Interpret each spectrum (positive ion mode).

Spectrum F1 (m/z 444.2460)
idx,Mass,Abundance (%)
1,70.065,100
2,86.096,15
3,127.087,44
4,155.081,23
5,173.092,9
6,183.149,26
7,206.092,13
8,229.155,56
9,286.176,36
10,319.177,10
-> Ion C19H34N5O7+, likely [M+H]+ of C19H33N5O7; structure open. Likely class: Polypeptides. Retention 167 s.

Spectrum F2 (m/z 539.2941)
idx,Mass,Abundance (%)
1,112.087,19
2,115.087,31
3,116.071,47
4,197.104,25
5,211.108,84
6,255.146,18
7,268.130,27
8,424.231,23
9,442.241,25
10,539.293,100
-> Ion C23H39N8O7+, likely [M+H]+ of C23H38N8O7; structure open. Likely class: Polypeptides. Retention 165 s.

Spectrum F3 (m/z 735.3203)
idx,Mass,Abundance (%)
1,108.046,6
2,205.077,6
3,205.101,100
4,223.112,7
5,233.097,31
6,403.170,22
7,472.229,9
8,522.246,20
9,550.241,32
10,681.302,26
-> Unknown. Retention 186 s.

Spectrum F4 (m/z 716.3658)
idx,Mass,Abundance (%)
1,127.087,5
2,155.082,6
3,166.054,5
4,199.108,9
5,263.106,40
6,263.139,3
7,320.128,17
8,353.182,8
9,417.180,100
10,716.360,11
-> No annotation. Retention 175 s.

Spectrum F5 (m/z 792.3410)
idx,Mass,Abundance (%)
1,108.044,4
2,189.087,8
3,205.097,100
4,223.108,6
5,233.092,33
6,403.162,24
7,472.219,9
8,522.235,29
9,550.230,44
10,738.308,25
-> No confident match or formula. Retention 178 s.

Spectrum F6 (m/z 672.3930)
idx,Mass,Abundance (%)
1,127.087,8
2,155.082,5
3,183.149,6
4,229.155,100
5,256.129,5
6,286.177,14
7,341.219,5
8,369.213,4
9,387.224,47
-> No annotation. Retention 164 s.

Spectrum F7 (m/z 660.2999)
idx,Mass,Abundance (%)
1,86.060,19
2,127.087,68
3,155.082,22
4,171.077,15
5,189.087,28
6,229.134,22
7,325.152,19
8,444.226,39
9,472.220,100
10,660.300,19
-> Ion C30H42N7O10+, likely [M+H]+ of C30H41N7O10; structure open. Retention 173 s.

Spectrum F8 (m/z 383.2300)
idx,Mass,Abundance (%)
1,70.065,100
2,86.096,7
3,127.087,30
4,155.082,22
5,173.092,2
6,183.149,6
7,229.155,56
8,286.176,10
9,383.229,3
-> Ion C18H31N4O5+, likely [M+H]+ of C18H30N4O5; structure open. Likely class: Polypeptides. Retention 178 s.
Structure candidates for C18H30N4O5 [M+H]+, most likely first: CC(C)CC(NC(=O)C1CCCN1C(=O)C1CCCN1C(=O)CN)C(=O)O (in silico) 10% | CCC(C)C(NC(=O)C1CCCN1C(=O)C1CCCN1C(=O)CN)C(=O)O (in silico) 6% | none of these 84%

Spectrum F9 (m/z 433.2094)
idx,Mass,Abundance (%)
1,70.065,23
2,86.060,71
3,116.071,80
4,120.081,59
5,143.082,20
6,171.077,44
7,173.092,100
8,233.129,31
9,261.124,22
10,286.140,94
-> Ion C21H29N4O6+, likely [M+H]+ of C21H28N4O6; structure open. Likely class: Carboxylic acids and derivatives. Retention 174 s.
Structure candidates for C21H28N4O6 [M+H]+, most likely first: NC(Cc1ccccc1)C(=O)N1CC(O)CC1C(=O)NCC(=O)N1CCCC1C(=O)O (in silico) 22% | none of these 78%

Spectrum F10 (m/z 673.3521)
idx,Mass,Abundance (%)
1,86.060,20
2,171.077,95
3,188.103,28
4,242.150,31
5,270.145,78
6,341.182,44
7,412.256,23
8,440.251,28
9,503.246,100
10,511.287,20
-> Ion C28H49N8O11+, likely [M+H]+ of C28H48N8O11; structure open. Retention 182 s.

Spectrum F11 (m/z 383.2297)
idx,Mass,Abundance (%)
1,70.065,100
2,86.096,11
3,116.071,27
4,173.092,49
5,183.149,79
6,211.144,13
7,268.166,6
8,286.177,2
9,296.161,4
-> Ion C18H31N4O5+, likely [M+H]+ of C18H30N4O5; structure open. Likely class: Polypeptides. Retention 165 s.
Structure candidates for C18H30N4O5 [M+H]+, most likely first: CCC(C)C(NC(=O)C1CCCN1)C(=O)NCC(=O)N1CCCC1C(=O)O (in silico) 7% | CC(C)CC(NC(=O)C1CCCN1)C(=O)NCC(=O)N1CCCC1C(=O)O (in silico) 6% | none of these 87%

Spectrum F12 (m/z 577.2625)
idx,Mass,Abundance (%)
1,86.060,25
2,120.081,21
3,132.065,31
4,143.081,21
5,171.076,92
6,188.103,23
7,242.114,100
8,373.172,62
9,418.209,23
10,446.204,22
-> Ion C26H37N6O9+, likely [M+H]+ of C26H36N6O9; structure open. Retention 165 s.

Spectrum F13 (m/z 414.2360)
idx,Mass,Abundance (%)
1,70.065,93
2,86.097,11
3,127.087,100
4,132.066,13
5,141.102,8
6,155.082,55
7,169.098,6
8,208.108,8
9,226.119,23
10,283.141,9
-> Ion C18H32N5O6+, likely [M+H]+ of C18H31N5O6; structure open. Retention 183 s.

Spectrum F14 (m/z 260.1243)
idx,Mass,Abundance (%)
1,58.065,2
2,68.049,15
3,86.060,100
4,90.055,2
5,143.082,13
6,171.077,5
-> The ion is C10H18N3O5+. Retention 167 s.

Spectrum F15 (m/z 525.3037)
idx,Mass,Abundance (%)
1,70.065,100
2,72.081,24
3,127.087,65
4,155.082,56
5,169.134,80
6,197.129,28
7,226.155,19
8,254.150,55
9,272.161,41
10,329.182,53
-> Ion C24H41N6O7+, likely [M+H]+ of C24H40N6O7; structure open. Likely class: Polypeptides. Retention 171 s.
Structure candidates for C24H40N6O7 [M+H]+, most likely first: CC(C)C(NC(=O)C1CCCN1C(=O)CNC(=O)C(NC(=O)C1CCCN1C(=O)CN)C(C)C)C(=O)O (in silico) 18% | none of these 82%

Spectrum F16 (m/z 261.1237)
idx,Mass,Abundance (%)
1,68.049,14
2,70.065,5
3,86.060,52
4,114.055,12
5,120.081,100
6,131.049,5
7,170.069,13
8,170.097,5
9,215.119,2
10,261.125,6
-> The ion is C14H17N2O3+. Likely class: Carboxylic acids and derivatives. Retention 171 s.

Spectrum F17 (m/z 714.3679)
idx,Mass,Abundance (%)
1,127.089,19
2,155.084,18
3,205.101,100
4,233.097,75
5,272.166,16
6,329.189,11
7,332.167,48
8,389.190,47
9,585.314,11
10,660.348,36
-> Unknown. Retention 183 s.

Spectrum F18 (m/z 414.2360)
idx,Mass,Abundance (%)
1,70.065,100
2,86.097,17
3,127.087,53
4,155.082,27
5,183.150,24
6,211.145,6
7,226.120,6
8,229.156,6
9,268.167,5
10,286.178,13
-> Ion C18H32N5O6+, likely [M+H]+ of C18H31N5O6; structure open. Retention 169 s.

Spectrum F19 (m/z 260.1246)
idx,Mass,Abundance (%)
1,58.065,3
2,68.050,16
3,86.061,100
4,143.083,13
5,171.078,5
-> Ion C10H18N3O5+, likely [M+H]+ of C10H17N3O5; structure open. Likely class: Carboxylic acids and derivatives. Retention 162 s.
Structure candidates for C10H17N3O5 [M+H]+, most likely first: CC(NC(=O)CNC(=O)C1CC(O)CN1)C(=O)O (in silico) 22% | none of these 78%

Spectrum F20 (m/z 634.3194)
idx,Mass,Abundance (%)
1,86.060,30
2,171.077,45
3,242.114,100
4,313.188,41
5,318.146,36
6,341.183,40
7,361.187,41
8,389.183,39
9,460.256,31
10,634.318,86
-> Ion C29H44N7O9+, likely [M+H]+ of C29H43N7O9; structure open. Retention 186 s.
Structure candidates for C29H43N7O9 [M+H]+, most likely first: CC(NC(=O)CNC(=O)C(NC(=O)C(C)NC(=O)CNC(=O)C1CC(O)CN1C(=O)C(N)Cc1ccccc1)C(C)C)C(=O)O (in silico) 13% | none of these 87%

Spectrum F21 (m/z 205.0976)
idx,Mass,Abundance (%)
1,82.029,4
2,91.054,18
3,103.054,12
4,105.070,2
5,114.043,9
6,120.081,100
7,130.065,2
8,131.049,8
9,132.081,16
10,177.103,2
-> The ion is C11H13N2O2+. Likely class: Carboxylic acids and derivatives. Possibly formed in the source. Retention 172 s.

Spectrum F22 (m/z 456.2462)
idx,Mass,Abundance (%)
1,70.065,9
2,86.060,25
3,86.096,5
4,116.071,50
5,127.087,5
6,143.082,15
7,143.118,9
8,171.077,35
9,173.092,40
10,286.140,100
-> Ion C20H34N5O7+, likely [M+H]+ of C20H33N5O7; structure open. Retention 166 s.

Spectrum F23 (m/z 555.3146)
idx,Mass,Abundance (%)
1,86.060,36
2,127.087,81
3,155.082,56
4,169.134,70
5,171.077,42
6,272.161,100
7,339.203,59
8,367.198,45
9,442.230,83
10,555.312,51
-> Ion C25H43N6O8+, likely [M+H]+ of C25H42N6O8; structure open. Likely class: Polypeptides. Retention 172 s.

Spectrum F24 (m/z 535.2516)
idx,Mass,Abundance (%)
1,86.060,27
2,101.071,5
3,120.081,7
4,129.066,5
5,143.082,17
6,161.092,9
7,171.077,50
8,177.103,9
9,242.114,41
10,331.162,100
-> Ion C24H35N6O8+, likely [M+H]+ of C24H34N6O8; structure open. Likely class: Carboxylic acids and derivatives. Retention 162 s.
Structure candidates for C24H34N6O8 [M+H]+, most likely first: CC(NC(=O)C(C)NC(=O)CNC(=O)C1CC(O)CN1C(=O)C(Cc1ccccc1)NC(=O)CN)C(=O)O (in silico) 19% | none of these 81%

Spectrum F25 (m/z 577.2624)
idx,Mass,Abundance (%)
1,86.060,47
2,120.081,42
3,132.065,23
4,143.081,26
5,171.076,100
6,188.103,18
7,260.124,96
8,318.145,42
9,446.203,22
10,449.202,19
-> Ion C26H37N6O9+, likely [M+H]+ of C26H36N6O9; structure open. Retention 171 s.

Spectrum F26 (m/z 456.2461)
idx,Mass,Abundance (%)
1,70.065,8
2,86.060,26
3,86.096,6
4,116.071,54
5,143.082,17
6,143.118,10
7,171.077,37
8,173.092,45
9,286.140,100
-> Ion C20H34N5O7+, likely [M+H]+ of C20H33N5O7; structure open. Retention 163 s.

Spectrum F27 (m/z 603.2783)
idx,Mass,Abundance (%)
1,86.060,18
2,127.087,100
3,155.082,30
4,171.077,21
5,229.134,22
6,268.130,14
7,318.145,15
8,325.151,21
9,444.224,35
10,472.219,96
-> Ion C28H39N6O9+, likely [M+H]+ of C28H38N6O9; structure open. Retention 184 s.
Structure candidates for C28H38N6O9 [M+H]+, most likely first: NCC(=O)N1CCCC1C(=O)N1CC(O)CC1C(=O)NCC(=O)NC(Cc1ccccc1)C(=O)N1CC(O)CC1C(=O)O (in silico) 17% | NCC(=O)N1CCCC1C(=O)NC(Cc1ccc(O)cc1)C(=O)NCC(=O)N1CCCC1C(=O)N1CC(O)CC1C(=O)O 3% | none of these 80%

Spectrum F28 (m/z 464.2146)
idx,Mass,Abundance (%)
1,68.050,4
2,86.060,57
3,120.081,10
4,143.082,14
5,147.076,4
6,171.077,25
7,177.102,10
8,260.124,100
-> Ion C21H30N5O7+, likely [M+H]+ of C21H29N5O7; structure open. Retention 168 s.
Structure candidates for C21H29N5O7 [M+H]+, most likely first: CC(NC(=O)CNC(=O)C1CC(O)CN1C(=O)C(Cc1ccccc1)NC(=O)CN)C(=O)O (in silico) 22% | none of these 78%

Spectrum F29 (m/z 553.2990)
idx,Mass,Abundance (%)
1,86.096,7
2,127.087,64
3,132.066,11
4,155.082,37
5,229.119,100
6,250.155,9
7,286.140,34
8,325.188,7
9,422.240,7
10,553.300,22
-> Ion C25H41N6O8+, likely [M+H]+ of C25H40N6O8; structure open. Likely class: Polypeptides. Retention 165 s.

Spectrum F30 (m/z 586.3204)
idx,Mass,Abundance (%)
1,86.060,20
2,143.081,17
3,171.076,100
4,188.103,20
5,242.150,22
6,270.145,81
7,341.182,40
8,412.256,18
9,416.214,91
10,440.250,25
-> Ion C25H44N7O9+, likely [M+H]+ of C25H43N7O9; structure open. Retention 185 s.

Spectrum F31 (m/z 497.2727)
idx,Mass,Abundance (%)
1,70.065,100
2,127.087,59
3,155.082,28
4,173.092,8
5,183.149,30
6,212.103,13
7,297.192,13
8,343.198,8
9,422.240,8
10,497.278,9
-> Ion C22H37N6O7+, likely [M+H]+ of C22H36N6O7; structure open. Likely class: Polypeptides. Retention 176 s.

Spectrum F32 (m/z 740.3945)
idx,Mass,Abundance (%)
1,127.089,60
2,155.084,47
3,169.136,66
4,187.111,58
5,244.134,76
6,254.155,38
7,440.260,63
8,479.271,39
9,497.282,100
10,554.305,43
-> No confident match or formula. Retention 186 s.

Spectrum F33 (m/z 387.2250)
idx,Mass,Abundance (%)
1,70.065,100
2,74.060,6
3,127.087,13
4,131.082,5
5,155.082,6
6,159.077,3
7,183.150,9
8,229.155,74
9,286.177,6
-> Ion C17H31N4O6+, likely [M+H]+ of C17H30N4O6; structure open. Likely class: Polypeptides. Retention 165 s.
Structure candidates for C17H30N4O6 [M+H]+, most likely first: CCC(C)C(NC(=O)C1CCCN1C(=O)CNC(=O)C(N)C(C)O)C(=O)O (in silico) 8% | CC(C)CC(NC(=O)C1CCCN1C(=O)CNC(=O)C(N)C(C)O)C(=O)O (in silico) 5% | none of these 87%

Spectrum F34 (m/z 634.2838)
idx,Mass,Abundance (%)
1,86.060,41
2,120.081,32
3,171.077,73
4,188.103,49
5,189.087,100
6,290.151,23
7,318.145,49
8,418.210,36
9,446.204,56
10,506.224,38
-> Ion C28H40N7O10+, likely [M+H]+ of C28H39N7O10; structure open. Retention 162 s.

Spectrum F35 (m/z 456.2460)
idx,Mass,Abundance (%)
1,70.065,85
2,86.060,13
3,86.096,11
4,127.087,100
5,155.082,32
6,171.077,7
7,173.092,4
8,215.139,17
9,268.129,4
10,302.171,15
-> Ion C20H34N5O7+, likely [M+H]+ of C20H33N5O7; structure open. Likely class: Polypeptides. Retention 176 s.
Structure candidates for C20H33N5O7 [M+H]+, most likely first: CC(C)CC(NC(=O)CNC(=O)C1CC(O)CN1C(=O)C1CCCN1C(=O)CN)C(=O)O (in silico) 9% | CCC(C)C(NC(=O)CNC(=O)C1CC(O)CN1C(=O)C1CCCN1C(=O)CN)C(=O)O (in silico) 4% | none of these 87%

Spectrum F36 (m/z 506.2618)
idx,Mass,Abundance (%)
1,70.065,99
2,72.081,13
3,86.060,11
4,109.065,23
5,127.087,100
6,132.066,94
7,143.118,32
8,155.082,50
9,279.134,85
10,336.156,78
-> Ion C24H36N5O7+, likely [M+H]+ of C24H35N5O7; structure open. Likely class: Polypeptides. Retention 174 s.

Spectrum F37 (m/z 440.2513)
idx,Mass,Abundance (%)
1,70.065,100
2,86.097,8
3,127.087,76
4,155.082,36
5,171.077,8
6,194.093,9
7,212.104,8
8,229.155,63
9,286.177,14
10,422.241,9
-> Ion C20H34N5O6+, likely [M+H]+ of C20H33N5O6; structure open. Likely class: Polypeptides. Retention 188 s.

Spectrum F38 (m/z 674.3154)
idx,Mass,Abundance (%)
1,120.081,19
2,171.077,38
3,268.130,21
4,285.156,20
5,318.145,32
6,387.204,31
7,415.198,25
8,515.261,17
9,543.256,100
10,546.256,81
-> Ion C31H44N7O10+, likely [M+H]+ of C31H43N7O10; structure open. Likely class: Polypeptides. Retention 189 s.

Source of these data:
Species: Burkholderia
Acquired on: Orbitrap ID-X
Method: Orbitrap ID-X LC-MS/MS
Medium: 2S4G
Extract: butanol
Title: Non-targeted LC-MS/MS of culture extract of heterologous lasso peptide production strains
